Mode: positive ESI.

Scan(spectrum_id=1, pepmass=259.1442, charge="1+", mz=np.array([80.0500,86.0605,105.0703,118.0685,121.0760,122.0840,135.0804,139.0864,146.0634,214.1806,215.1637,243.1123,244.1204,259.1439]), h=np.array([1.8,1.4,2.1,1.2,6.5,4.5,23.5,11.6,5.6,1.6,1.5,5.3,7.3,100.0]), annotation=["C5H6N+ (loss of C10H13NO2)","C4H8NO+ (loss of C11H11NO)","C8H9+ (loss of C7H10N2O2)","","C7H9N2+ (loss of C8H10O2)","C7H10N2+•","C9H11O+ (loss of C6H8N2O)","C7H11N2O+ (loss of C8H8O)","","","","C14H15N2O2+ (loss of CH4)","C14H16N2O2+•","C15H19N2O2+ precursor"])
Call: Tentative composition C15H19N2O2+. Retention time: 5.0 min.

Scan(spectrum_id=2, pepmass=415.2590, charge="1+", mz=np.array([105.0701,135.0804,152.1069,208.1331]), h=np.array([2.8,100.0,27.1,56.4]), annotation=["","C9H11O+","C9H14NO+","C12H18NO2+"])
Call: Ion formula C24H35N2O4+; adduct and structure open. Retention time: 4.7 min.

Scan(spectrum_id=3, pepmass=433.1878, charge="1+", mz=np.array([90.9772,100.0397,118.0653,130.0651,157.0759,158.0600,171.0914,175.0865,181.1342,199.0867,217.0970,220.9340,240.0828,268.1139]), h=np.array([3.1,100.0,16.9,12.1,12.0,12.7,3.1,41.5,1.7,5.6,61.4,1.4,1.2,3.0]), annotation=["","C4H6NO2+","C8H8N+","C9H8N+","C10H9N2+","C10H8NO+","","C10H11N2O+","","C12H11N2O+","C12H13N2O2+","","",""])
Call: Ion formula C24H25N4O4+; adduct and structure open. Retention time: 3.9 min.

Scan(spectrum_id=4, pepmass=393.2020, charge="1+", mz=np.array([81.0340,99.0444,173.0706,191.0813,267.0786,285.0894,305.0828,305.1097,307.1286,311.0688,325.1390,329.0776,375.2149,377.2664]), h=np.array([9.9,6.5,3.1,100.0,3.6,3.2,4.3,3.1,51.5,4.8,75.1,3.4,4.1,4.3]), annotation=["C5H5O+","C5H7O2+","","C10H11N2O2+","","","","","C15H19N2O5+ (loss of C5H10O)","","C15H21N2O6+ (loss of C5H8)","","",""])
Call: C20H29N2O6+; most likely C20H28N2O6 as [M+H]+. No structure assigned. Retention time: 4.9 min.
Structure candidates for C20H28N2O6 [M+H]+, most likely first: CC(C)=CCn1c(=O)c(=O)n(CC(O)C(O)C(O)CO)c2cc(C)c(C)cc21, p=0.45 | Hunanamycin A, Cc1cc2c3c(c1C)C(C)(C)CCn3c(=O)c(=O)n2CC(O)C(O)C(O)CO, p=0.26 | something else, p=0.29

Scan(spectrum_id=5, pepmass=290.2320, charge="1+", mz=np.array([109.1015,121.1013,127.1118,132.1019,133.1014,139.1116,145.1009,151.1116,155.1066,169.1221,225.1847,237.1845,255.1951,273.2060]), h=np.array([6.5,6.4,18.3,6.5,9.0,43.1,7.4,62.5,9.1,16.1,20.3,91.3,100.0,6.6]), annotation=["C8H13+ (loss of C7H19NO4)","C9H13+ (loss of C6H19NO4)","C8H15O+ (loss of C7H17NO3)","","C10H13+ (loss of C5H19NO4)","C9H15O+ (loss of C6H17NO3)","C11H13+ (loss of C4H19NO4)","C10H15O+ (loss of C5H17NO3)","C9H15O2+ (loss of C6H17NO2)","","C14H25O2+ (loss of CH7NO2)","C15H25O2+ (loss of 2 H2O + NH3)","C15H27O3+ (loss of H2O + NH3)","C15H29O4+ (loss of NH3)"])
Call: C15H32NO4+; most likely C15H28O4 as [M+NH4]+. No structure assigned. Retention time: 4.6 min.

Scan(spectrum_id=6, pepmass=383.1958, charge="1+", mz=np.array([121.0649,132.0442,132.0809,133.0648,150.0913,160.0756,172.0758,178.0861,190.0863,206.1173,224.1279,292.1328,347.1755,365.1854]), h=np.array([12.0,2.9,7.1,6.3,23.0,100.0,4.9,39.2,4.1,20.6,14.2,8.2,2.7,23.6]), annotation=["C8H9O+","","C9H10N+","C9H9O+","C9H12NO+","C10H10NO+","C11H10NO+","C10H12NO2+","C11H12NO2+ (loss of C11H15NO2)","C12H16NO2+ (loss of C10H11NO2)","C12H18NO3+ (loss of C10H9NO)","C19H18NO2+ (loss of C3H9NO2)","","C22H25N2O3+ (loss of H2O)"])
Call: C22H27N2O4+; most likely C22H26N2O4 as [M+H]+. No structure assigned. Retention time: 4.9 min.

Scan(spectrum_id=7, pepmass=241.0977, charge="1+", mz=np.array([90.9771,121.1014,129.1024,163.0867,167.0608,169.0758,182.0840,185.0707,193.0762,200.0701,211.0864,213.0657,223.0864,241.0972]), h=np.array([3.9,0.9,2.4,1.4,1.7,1.9,7.0,15.2,1.6,2.3,88.4,4.0,54.0,100.0]), annotation=["","","","","","","","C11H9N2O+ (loss of C3H4O)","","","C13H11N2O+ (loss of CH2O)","C12H9N2O2+ (loss of C2H4)","C14H11N2O+ (loss of H2O)","C14H13N2O2+ precursor"])
Call: C14H13N2O2+; most likely C14H12N2O2 as [M+H]+. No structure assigned. Retention time: 5.0 min.
Structure candidates for C14H12N2O2 [M+H]+, most likely first: 3-hydroxy-1-(9H-pyrido[3,4-b]indol-1-yl)propan-1-one, O=C(CCO)c1nccc2c1[nH]c1ccccc12 (in silico), p=0.21 | something else, p=0.79

Scan(spectrum_id=8, pepmass=351.1707, charge="1+", mz=np.array([90.9772,121.0648,132.0447,132.0812,135.0808,150.0911,160.0756,172.0756,192.1020,283.1412,292.1333,305.0874,305.1216,351.1711]), h=np.array([15.9,5.0,3.2,6.5,6.4,4.6,100.0,3.2,9.5,12.7,7.0,3.5,6.5,20.6]), annotation=["","C8H9O+","","C9H10N+","C9H11O+","C9H12NO+","C10H10NO+ (loss of C11H13NO2)","","C11H14NO2+ (loss of C10H9NO)","","C19H18NO2+ (loss of C2H5NO)","","","C21H23N2O3+ precursor"])
Call: Ion formula C21H23N2O3+; adduct and structure open. Another ion of the same compound would help confirm this. Retention time: 4.7 min.

Scan(spectrum_id=9, pepmass=304.1656, charge="1+", mz=np.array([85.0401,94.0655,113.0349,113.1075,141.1021,169.0971,174.0553,180.8881,208.8829,211.1076,226.8933,237.9078,280.8672,304.1688]), h=np.array([9.0,5.0,7.7,8.1,55.7,28.8,9.5,4.8,27.2,100.0,39.2,7.5,15.6,8.8]), annotation=["C3H5N2O+","C6H8N+","C4H5N2O2+ (loss of C12H17NO)","C6H13N2+ (loss of C10H9NO3)","C7H13N2O+ (loss of C9H9NO2)","C8H13N2O2+ (loss of C8H9NO)","C10H8NO2+ (loss of C6H14N2O)","","","C10H15N2O3+ (loss of C6H7N)","","","","C16H22N3O3+ precursor"])
Call: C16H22N3O3+; most likely C16H21N3O3 as [M+H]+. No structure assigned. Likely class: Carboxylic acids and derivatives. Retention time: 4.7 min.
Structure candidates for C16H21N3O3 [M+H]+, most likely first: CC(C)CC1NC(=O)C(CC(=O)Nc2ccccc2)NC1=O (in silico), p=0.16 | something else, p=0.84

Scan(spectrum_id=10, pepmass=224.1278, charge="1+", mz=np.array([97.9690,113.9639,131.9742,141.9585,150.0674,155.9746,159.9690,165.0909,180.0588,182.1174,182.9849,200.9723,207.1012,224.1281]), h=np.array([2.5,40.5,9.7,32.7,10.1,5.3,29.0,100.0,4.8,5.1,2.5,4.2,4.5,4.9]), annotation=["","","","","C9H10O2+•","","","C10H13O2+ (loss of C2H5NO)","","C10H16NO2+ (loss of C2H2O)","","","C12H15O3+ (loss of NH3)","C12H18NO3+ precursor"])
Call: Ion formula C12H18NO3+; adduct and structure open. Retention time: 4.0 min.

Scan(spectrum_id=11, pepmass=275.1406, charge="1+", mz=np.array([98.0605,118.0652,134.0600,144.0807,160.0757,162.0547,172.0755,190.0861,227.1173,230.1649,239.1176,247.1903,257.1285,275.1395]), h=np.array([7.3,5.0,9.9,13.8,8.7,2.9,4.3,100.0,5.8,15.3,2.7,2.7,7.3,7.6]), annotation=["C5H8NO+ (loss of C10H11NO2)","C8H8N+ (loss of C7H11NO3)","C8H8NO+ (loss of C7H11NO2)","C10H10N+ (loss of C5H9NO3)","C10H10NO+ (loss of C5H9NO2)","","C11H10NO+ (loss of C4H9NO2)","C11H12NO2+ (loss of C4H7NO)","C14H15N2O+ (loss of CH4O2)","","","","C15H17N2O2+ (loss of H2O)","C15H19N2O3+ precursor"])
Call: C15H19N2O3+; most likely C15H18N2O3 as [M+H]+. No structure assigned. Retention time: 4.1 min.

Scan(spectrum_id=12, pepmass=255.1953, charge="1+", mz=np.array([81.0704,107.0858,109.0650,121.1013,123.1169,127.1118,133.1012,139.1116,151.1117,155.1065,169.1222,225.1847,237.1846,255.1950]), h=np.array([9.3,8.8,8.2,11.9,8.8,30.2,15.7,67.4,100.0,11.7,14.7,12.8,52.5,12.5]), annotation=["C6H9+ (loss of C9H18O3)","C8H11+ (loss of C7H16O3)","C7H9O+ (loss of C8H18O2)","C9H13+ (loss of C6H14O3)","C9H15+ (loss of C6H12O3)","C8H15O+ (loss of C7H12O2)","C10H13+ (loss of C5H14O3)","C9H15O+ (loss of C6H12O2)","C10H15O+ (loss of C5H12O2)","C9H15O2+ (loss of C6H12O)","C10H17O2+ (loss of C5H10O)","C14H25O2+ (loss of CH2O)","C15H25O2+ (loss of H2O)","C15H27O3+ precursor"])
Call: Ion formula C15H27O3+; adduct and structure open. Retention time: 4.6 min.

Scan(spectrum_id=13, pepmass=293.1281, charge="1+", mz=np.array([92.0500,120.0445,130.0651,136.0755,143.0731,144.0808,146.0600,156.0808,158.0599,164.0930,275.1169,293.1277]), h=np.array([1.5,66.0,21.2,1.6,1.6,2.2,1.8,2.6,100.0,3.2,5.3,39.7]), annotation=["","C7H6NO+ (loss of C11H11NO)","C9H8N+ (loss of C9H9NO2)","","","","","","C10H8NO+ (loss of C8H9NO)","","C18H15N2O+ (loss of H2O)","C18H17N2O2+ precursor"])
Call: Ion formula C18H17N2O2+; adduct and structure open. Retention time: 3.7 min.

Scan(spectrum_id=14, pepmass=415.1865, charge="1+", mz=np.array([91.0547,93.0704,107.0857,121.1013,127.1117,155.1064,165.1275,173.1319,191.1435,209.1538,281.1278,361.2731,397.1752,415.1858]), h=np.array([100.0,2.3,2.4,2.1,3.1,2.1,2.2,3.2,2.2,3.5,8.7,2.5,13.0,29.6]), annotation=["C7H7+","","","","","","","","","","C17H17N2O2+ (loss of C5H10O4)","","C22H25N2O5+ (loss of H2O)","C22H27N2O6+ precursor"])
Call: C22H27N2O6+; most likely C22H26N2O6 as [M+H]+. No structure assigned. Retention time: 4.8 min.
Structure candidates for C22H26N2O6 [M+H]+, most likely first: Cc1cc2c(cc1C)n(CC(O)C(O)C(O)CO)c(=O)c(=O)n2Cc1ccccc1, p=0.22 | something else, p=0.78

Scan(spectrum_id=15, pepmass=283.2015, charge="1+", mz=np.array([150.0673,150.0911,165.0908,182.1173,221.1168,238.1433]), h=np.array([3.8,1.2,100.0,28.0,6.2,54.0]), annotation=["","","C10H13O2+ (loss of C5H14N2O)","C10H16NO2+ (loss of C5H11NO)","","C13H20NO3+ (loss of C2H7N)"])
Call: C15H27N2O3+; most likely C15H23NO3 as [M+NH4]+. No structure assigned. Retention time: 4.2 min.
Structure candidates for C15H23NO3 [M+NH4]+, most likely first: N-[2-(3,4-dimethoxyphenyl)ethyl]pentanamide, CCCCC(=O)NCCc1ccc(OC)c(OC)c1, p=0.34 | N-[2-(3,4-dimethoxyphenyl)ethyl]-3-methylbutanamide, COc1ccc(CCNC(=O)CC(C)C)cc1OC, p=0.06 | something else, p=0.60

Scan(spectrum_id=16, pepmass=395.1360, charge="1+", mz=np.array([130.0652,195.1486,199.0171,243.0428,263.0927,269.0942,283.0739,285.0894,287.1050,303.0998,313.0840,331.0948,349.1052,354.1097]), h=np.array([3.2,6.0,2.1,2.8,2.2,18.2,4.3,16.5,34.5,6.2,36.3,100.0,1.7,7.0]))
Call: Unknown. Retention time: 4.0 min.

Scan(spectrum_id=17, pepmass=222.1124, charge="1+", mz=np.array([87.0446,111.9685,121.0649,122.0681,138.0911,139.9631,143.0729,149.1071,157.9738,163.0752,163.1224,165.1259,180.1017,222.1120]), h=np.array([3.1,3.4,100.0,3.3,3.5,3.1,3.2,4.8,2.8,25.2,1.9,1.4,49.7,22.9]), annotation=["","","C8H9O+ (loss of C4H7NO2)","","","","","","","C10H11O2+ (loss of C2H5NO)","","","C10H14NO2+ (loss of C2H2O)","C12H16NO3+ precursor"])
Call: C12H16NO3+; most likely C12H15NO3 as [M+H]+. No structure assigned. Retention time: 4.1 min.
Structure candidates for C12H15NO3 [M+H]+, most likely first: N,O-Diacetyltyramine, CC(=O)NCCc1ccc(OC(C)=O)cc1, p=0.43 | something else, p=0.57

Scan(spectrum_id=18, pepmass=358.2948, charge="1+", mz=np.array([95.0859,107.0858,109.1014,121.1013,123.1169,135.1168,139.1116,161.1322,213.1636,229.1948,269.2260,287.2366,305.2471,323.2578]), h=np.array([29.5,19.5,21.2,23.7,26.1,18.1,35.3,19.5,27.2,21.3,51.6,60.0,100.0,20.7]), annotation=["C7H11+","C8H11+","C8H13+","C9H13+","C9H15+","C10H15+","C9H15O+","C12H17+ (loss of C8H23NO4)","","C17H25+ (loss of C3H15NO4)","C20H29+ (loss of H11NO4)","C20H31O+ (loss of H9NO3)","C20H33O2+ (loss of 2 H2O + NH3)","C20H35O3+ (loss of H2O + NH3)"])
Call: C20H40NO4+; most likely C20H36O4 as [M+NH4]+. No structure assigned. Retention time: 5.0 min.

Scan(spectrum_id=19, pepmass=334.2581, charge="1+", mz=np.array([109.1013,110.0603,127.1118,137.0957,149.0960,155.1065,167.1064,185.1170,217.1588,223.1691,235.1691,253.1794,271.1901,289.2001]), h=np.array([4.9,21.0,17.5,8.6,15.1,25.4,25.6,7.9,5.9,30.5,40.6,22.0,100.0,10.0]), annotation=["C8H13+","","C8H15O+","C9H13O+ (loss of C8H23NO4)","C10H13O+ (loss of C7H23NO4)","C9H15O2+ (loss of C8H21NO3)","C10H15O2+ (loss of C7H21NO3)","","C15H21O+ (loss of C2H15NO4)","C14H23O2+ (loss of C3H13NO3)","C15H23O2+ (loss of C2H13NO3)","C15H25O3+ (loss of C2H11NO2)","C15H27O4+ (loss of C2H9NO)","C15H29O5+ (loss of C2H7N)"])
Call: Ion formula C17H36NO5+; adduct and structure open. Retention time: 4.0 min.

Scan(spectrum_id=20, pepmass=237.1846, charge="1+", mz=np.array([81.0704,90.9771,105.0701,107.0858,109.0650,109.1014,127.1118,133.1012,143.1066,145.1010,151.1116,155.1064,172.9774,237.1846]), h=np.array([23.5,24.1,18.2,19.7,20.2,13.8,77.8,44.2,15.3,26.9,100.0,33.3,26.4,19.1]), annotation=["C6H9+ (loss of C9H16O2)","","C8H9+ (loss of C7H16O2)","C8H11+ (loss of C7H14O2)","C7H9O+ (loss of C8H16O)","C8H13+ (loss of C7H12O2)","C8H15O+ (loss of C7H10O)","C10H13+ (loss of C5H12O2)","C8H15O2+ (loss of C7H10)","","C10H15O+ (loss of C5H10O)","C9H15O2+ (loss of C6H10)","","C15H25O2+ precursor"])
Call: Ion formula C15H25O2+; adduct and structure open. Retention time: 4.4 min.

Scan(spectrum_id=21, pepmass=386.3268, charge="1+", mz=np.array([95.0860,107.0858,109.1015,121.1015,123.1169,135.1167,139.1116,161.1323,213.1637,269.2260,287.2366,305.2471,323.2572,386.3266]), h=np.array([25.4,15.9,15.4,19.1,20.8,12.6,20.4,13.0,20.2,37.6,52.3,100.0,21.0,13.3]), annotation=["C7H11+","C8H11+","C8H13+","C9H13+","C9H15+","C10H15+","C9H15O+","C12H17+","","C20H29+ (loss of C2H15NO4)","C20H31O+ (loss of C2H13NO3)","C20H33O2+ (loss of C2H11NO2)","C20H35O3+ (loss of C2H9NO)","C22H44NO4+ precursor"])
Call: Tentative composition C22H44NO4+. Retention time: 5.0 min.

Scan(spectrum_id=22, pepmass=336.1603, charge="1+", mz=np.array([79.0548,80.9480,89.0603,90.9771,107.0494,124.0758,144.0449,151.0965,158.0602,200.0705,213.0909,230.1174,295.1883,336.1599]), h=np.array([2.0,1.6,3.0,2.5,100.0,44.9,2.6,2.3,1.9,1.8,3.3,56.7,2.4,45.6]), annotation=["","","","","C7H7O+","C7H10NO+","","","","","","C14H16NO2+ (loss of C7H6O)","","C21H22NO3+ precursor"])
Call: C21H22NO3+; most likely C21H21NO3 as [M+H]+. No structure assigned. Retention time: 4.3 min.
Structure candidates for C21H21NO3 [M+H]+, most likely first: 2-[[bis[(2-hydroxyphenyl)methyl]amino]methyl]phenol, Oc1ccccc1CN(Cc1ccccc1O)Cc1ccccc1O, p=0.47 | something else, p=0.53

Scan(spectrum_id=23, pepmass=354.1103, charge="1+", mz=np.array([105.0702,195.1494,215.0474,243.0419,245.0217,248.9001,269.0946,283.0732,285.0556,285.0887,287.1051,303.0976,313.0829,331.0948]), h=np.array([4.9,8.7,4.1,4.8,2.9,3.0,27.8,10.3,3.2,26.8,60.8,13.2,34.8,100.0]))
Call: No annotation. Retention time: 3.9 min.

Scan(spectrum_id=24, pepmass=528.2605, charge="1+", mz=np.array([120.0808,125.0707,130.0651,132.0807,153.0657,155.0815,159.0912,170.0596,245.1282,284.1389]), h=np.array([2.0,1.8,100.0,10.3,6.1,1.4,1.4,2.1,10.2,68.8]), annotation=["","","C9H8N+","C9H10N+","C7H9N2O2+","","","","C14H17N2O2+","C16H18N3O2+"])
Call: Ion formula C30H34N5O4+; adduct and structure open. Retention time: 3.8 min.

Scan(spectrum_id=25, pepmass=239.1753, charge="1+", mz=np.array([105.0701,135.0803,152.1068,165.0908,166.0941,194.1173,221.0439]), h=np.array([2.5,100.0,13.5,2.0,5.8,52.1,1.4]), annotation=["","C9H11O+ (loss of C4H12N2O)","C9H14NO+ (loss of C4H9NO)","","","C11H16NO2+ (loss of C2H7N)",""])
Call: C13H23N2O2+; most likely C13H19NO2 as [M+NH4]+. No structure assigned. Retention time: 4.2 min.
Structure candidates for C13H19NO2 [M+NH4]+, most likely first: N-[2-(4-methoxyphenyl)ethyl]butanamide, CCCC(=O)NCCc1ccc(OC)cc1, p=0.39 | something else, p=0.61

Scan(spectrum_id=26, pepmass=269.1863, charge="1+", mz=np.array([86.0969,87.1002,163.0388,165.0909,191.1541,205.1696,207.1489,221.1648,224.1276,228.1439,228.1784,233.1647,251.1752,269.1856]), h=np.array([6.0,4.2,5.4,9.9,20.8,11.4,3.1,3.8,6.0,4.2,10.6,34.8,24.6,100.0]), annotation=["C5H12N+ (loss of C9H13NO3)","","","C10H13O2+ (loss of C4H12N2O)","C12H19N2+ (loss of C2H6O3)","C13H21N2+ (loss of CH2O2 + H2O)","C12H19N2O+ (loss of C2H6O2)","C13H21N2O+ (loss of CH4O2)","C12H18NO3+ (loss of C2H7N)","","","C14H21N2O+ (loss of 2 H2O)","C14H23N2O2+ (loss of H2O)","C14H25N2O3+ precursor"])
Call: C14H25N2O3+; most likely C14H24N2O3 as [M+H]+. No structure assigned. Retention time: 4.3 min.

Scan(spectrum_id=27, pepmass=207.0652, charge="1+", mz=np.array([81.0451,89.0602,105.0701,109.0286,115.9641,125.0234,133.0858,148.0752,161.0595,163.0388,179.1178,189.0544,189.1386,207.0650]), h=np.array([1.1,6.0,1.8,23.0,1.0,11.5,1.3,1.0,63.3,30.6,1.3,79.6,0.9,100.0]), annotation=["","","","C6H5O2+ (loss of C5H6O2)","","C6H5O3+ (loss of C5H6O)","","","C10H9O2+ (loss of CH2O2)","C9H7O3+ (loss of C2H4O)","","C11H9O3+ (loss of H2O)","","C11H11O4+ precursor"])
Call: C11H11O4+; most likely C11H10O4 as [M+H]+. No structure assigned. Retention time: 4.2 min.

Scan(spectrum_id=28, pepmass=269.1858, charge="1+", mz=np.array([150.0674,150.0912,165.0908,182.1174,207.1013,224.1278]), h=np.array([4.8,1.6,100.0,17.2,7.4,55.0]), annotation=["","","C10H13O2+ (loss of C4H12N2O)","C10H16NO2+ (loss of C4H9NO)","","C12H18NO3+ (loss of C2H7N)"])
Call: Level 4: C14H24N2O3 | [M+H]+. Retention time: 3.9 min.

Scan(spectrum_id=29, pepmass=369.1809, charge="1+", mz=np.array([121.0649,132.0444,132.0808,133.0648,150.0913,160.0755,172.0754,178.0861,190.0862,192.1017,210.1122,292.1329,333.1585,351.1700]), h=np.array([13.9,3.3,8.3,8.0,18.1,100.0,4.5,40.3,3.5,28.7,8.5,7.0,3.1,21.8]), annotation=["C8H9O+","","C9H10N+","C9H9O+","C9H12NO+","C10H10NO+","C11H10NO+ (loss of C10H15NO3)","C10H12NO2+ (loss of C11H13NO2)","","C11H14NO2+ (loss of C10H11NO2)","C11H16NO3+ (loss of C10H9NO)","C19H18NO2+ (loss of C2H7NO2)","","C21H23N2O3+ (loss of H2O)"])
Call: C21H25N2O4+; most likely C21H24N2O4 as [M+H]+. No structure assigned. Retention time: 4.6 min.

Scan(spectrum_id=30, pepmass=415.2589, charge="1+", mz=np.array([93.0703,103.0543,121.0649,138.0912,208.1330]), h=np.array([1.4,1.4,75.8,49.5,100.0]), annotation=["","","C8H9O+","C8H12NO+","C12H18NO2+"])
Call: Ion formula C24H35N2O4+; adduct and structure open. Retention time: 4.0 min.

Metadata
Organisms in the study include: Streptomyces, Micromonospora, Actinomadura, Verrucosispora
Mass spectrometer: Q Exactive
Strain: PTE-021
Time: 7 days
Medium: medium A1
Extract: ethyl acetate
Material: bacterial culture crude extract
Method: Q Exactive, C18, positive mode
Study: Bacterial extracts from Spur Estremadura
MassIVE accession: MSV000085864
